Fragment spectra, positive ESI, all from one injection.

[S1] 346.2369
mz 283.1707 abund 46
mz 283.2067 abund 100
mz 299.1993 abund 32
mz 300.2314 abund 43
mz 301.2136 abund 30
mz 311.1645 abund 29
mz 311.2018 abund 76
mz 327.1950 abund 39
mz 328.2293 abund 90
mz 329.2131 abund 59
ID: Composition C21H32NO3+; not identified further. Estimated probability 1.00. Eluted at 4.0 min.
Peak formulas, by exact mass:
  283.1707: C19H23O2+
  283.2067: C20H27O+
  299.1993: C20H27O2+
  300.2314: C20H30NO+
  311.2018: C21H27O2+
  328.2293: C21H30NO2+
  329.2131: C21H29O3+

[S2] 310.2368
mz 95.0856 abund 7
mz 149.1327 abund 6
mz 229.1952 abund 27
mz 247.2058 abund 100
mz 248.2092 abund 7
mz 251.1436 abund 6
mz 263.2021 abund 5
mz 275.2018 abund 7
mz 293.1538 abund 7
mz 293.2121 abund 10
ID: Likely formula C18H28O3 ([M+NH4]+, ion C18H32NO3+). Estimated probability 0.98. Eluted at 4.0 min.
Candidates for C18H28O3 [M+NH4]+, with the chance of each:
  Platencin SL2, C=C1CCC2C(C)(C(=O)O)CCCC2(C)C1CCC(C)=O: 0.29
  CC(=O)CCC1(C)C(C)CCC2C3(C)CCCC21OC3=O: 0.14
  CC(=O)CCC1(C)C2=CCCC(C)(C(=O)O)C2CCC1C: 0.11
  CC1(C)CCCC2(C)C1CCC1(C(=O)O)CC(=O)CCC12: 0.03
  other: 0.43
Peak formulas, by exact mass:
  95.0856: C7H11+
  149.1327: C11H17+
  229.1952: C17H25+
  247.2058: C17H27O+
  263.2021: C17H27O2+
  275.2018: C18H27O2+
  293.2121: C18H29O3+

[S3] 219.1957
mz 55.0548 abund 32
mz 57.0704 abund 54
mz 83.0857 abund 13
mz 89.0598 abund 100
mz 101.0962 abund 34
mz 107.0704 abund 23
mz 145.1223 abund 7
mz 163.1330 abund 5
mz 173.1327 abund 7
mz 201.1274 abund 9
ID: Composition C12H27O3+; not identified further. Class: Organooxygen compounds. Estimated probability 1.00. Eluted at 4.1 min.
Peak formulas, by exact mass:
  55.0548: C4H7+
  57.0704: C4H9+
  83.0857: C6H11+
  101.0962: C6H13O+
  107.0704: C4H11O3+
  145.1223: C8H17O2+
  163.1330: C8H19O3+

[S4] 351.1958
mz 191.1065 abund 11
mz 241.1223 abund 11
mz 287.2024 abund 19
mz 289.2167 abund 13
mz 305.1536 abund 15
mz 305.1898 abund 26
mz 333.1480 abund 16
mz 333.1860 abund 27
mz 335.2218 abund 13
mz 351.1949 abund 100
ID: Composition C23H27O3+; not identified further. Estimated probability 0.94. Eluted at 4.1 min.
Peak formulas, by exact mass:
  191.1065: C12H15O2+
  241.1223: C16H17O2+
  305.1536: C21H21O2+
  305.1898: C22H25O+
  333.1860: C23H25O2+
  351.1949: precursor

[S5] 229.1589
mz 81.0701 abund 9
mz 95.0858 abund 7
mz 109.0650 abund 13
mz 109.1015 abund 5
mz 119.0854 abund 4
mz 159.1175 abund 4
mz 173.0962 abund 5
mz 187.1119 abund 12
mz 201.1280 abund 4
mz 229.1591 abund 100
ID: Composition C16H21O+; not identified further. Estimated probability 1.00. Eluted at 4.1 min.
Peak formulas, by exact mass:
  81.0701: C6H9+
  95.0858: C7H11+
  109.0650: C7H9O+
  109.1015: C8H13+
  119.0854: C9H11+
  159.1175: C12H15+
  173.0962: C12H13O+
  187.1119: C13H15O+
  201.1280: C14H17O+
  229.1591: precursor

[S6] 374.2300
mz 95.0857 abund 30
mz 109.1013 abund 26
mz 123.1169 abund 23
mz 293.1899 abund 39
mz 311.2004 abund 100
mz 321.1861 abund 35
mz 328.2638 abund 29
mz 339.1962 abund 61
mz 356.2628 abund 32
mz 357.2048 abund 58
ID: Composition C20H33NNaO4+; not identified further. This ion alone may not settle the call. Estimated probability 0.95. Eluted at 4.1 min.
Peak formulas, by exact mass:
  95.0857: C7H11+
  109.1013: C8H13+
  123.1169: C9H15+
  311.2004: C19H28NaO2+
  357.2048: C20H30NaO4+

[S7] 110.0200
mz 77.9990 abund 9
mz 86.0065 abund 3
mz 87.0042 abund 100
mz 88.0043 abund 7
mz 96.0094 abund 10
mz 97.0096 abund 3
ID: Unknown. Eluted at 4.1 min.

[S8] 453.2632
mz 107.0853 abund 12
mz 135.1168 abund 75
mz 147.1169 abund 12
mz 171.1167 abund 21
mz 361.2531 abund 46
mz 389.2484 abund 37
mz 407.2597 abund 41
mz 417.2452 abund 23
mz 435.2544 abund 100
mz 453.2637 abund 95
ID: Tentative composition C28H37O5+. Estimated probability 0.78. Eluted at 4.2 min.
Peak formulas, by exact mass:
  107.0853: C8H11+
  135.1168: C10H15+
  147.1169: C11H15+
  171.1167: C13H15+
  361.2531: C26H33O+
  389.2484: C27H33O2+
  407.2597: C27H35O3+
  417.2452: C28H33O3+
  435.2544: C28H35O4+
  453.2637: precursor

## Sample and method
Source given for the study: environmental samples
Mass spectrometer: Q Exactive
Study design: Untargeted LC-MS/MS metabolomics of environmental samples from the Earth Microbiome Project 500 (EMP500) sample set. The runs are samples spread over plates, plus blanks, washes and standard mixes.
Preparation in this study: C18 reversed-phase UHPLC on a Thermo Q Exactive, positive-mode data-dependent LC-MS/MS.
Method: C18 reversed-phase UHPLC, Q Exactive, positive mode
Data set: EMP 500 Metabolomics
